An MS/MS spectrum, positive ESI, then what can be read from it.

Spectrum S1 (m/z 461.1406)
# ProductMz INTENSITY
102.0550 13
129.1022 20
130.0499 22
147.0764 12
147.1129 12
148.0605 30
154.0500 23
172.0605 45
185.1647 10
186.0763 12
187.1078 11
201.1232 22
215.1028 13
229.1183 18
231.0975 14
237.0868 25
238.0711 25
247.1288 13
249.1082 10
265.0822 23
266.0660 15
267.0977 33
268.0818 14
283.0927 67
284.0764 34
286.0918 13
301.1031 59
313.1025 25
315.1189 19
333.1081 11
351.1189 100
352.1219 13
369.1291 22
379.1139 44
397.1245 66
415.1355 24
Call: Formula only (level 4): C18H24N2O12, [M+H]+. Eluted at 0.7 min.
Peaks:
  102.0550: C4H8NO2+
  129.1022: C6H13N2O+
  130.0499: C5H8NO3+
  147.0764: C5H11N2O3+
  147.1129: C6H15N2O2+
  148.0605: C5H10NO4+
  154.0500: C7H8NO3+
  172.0605: C7H10NO4+
  185.1647: C10H21N2O+
  186.0763: C8H12NO4+
  187.1078: C8H15N2O3+
  201.1232: C9H17N2O3+
  215.1028: C9H15N2O4+
  229.1183: C10H17N2O4+
  231.0975: C9H15N2O5+
  237.0868: C11H13N2O4+
  238.0711: C11H12NO5+
  247.1288: C10H19N2O5+
  249.1082: C9H17N2O6+
  265.0822: C12H13N2O5+
  266.0660: C12H12NO6+
  267.0977: C12H15N2O5+
  268.0818: C12H14NO6+
  283.0927: C12H15N2O6+
  284.0764: C12H14NO7+
  286.0918: C12H16NO7+
  301.1031: C12H17N2O7+
  313.1025: C13H17N2O7+
  315.1189: C13H19N2O7+
  333.1081: C16H17N2O6+
  351.1189: C16H19N2O7+
  369.1291: C16H21N2O8+
  379.1139: C17H19N2O8+
  397.1245: C17H21N2O9+
  415.1355: C17H23N2O10+

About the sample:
Species: Streptomyces sp. CF386
Instrument: Q Exactive
Sample metadata: material: culture supernatant; strain: Streptomyces sp. CF386; extract: methanol-water (1:1); method: C18 reverse phase, positive mode, Q Exactive; medium: R2A
Study: Populus trees 153 microbial isolates
Keywords: Populus tree, Plant-microbiome
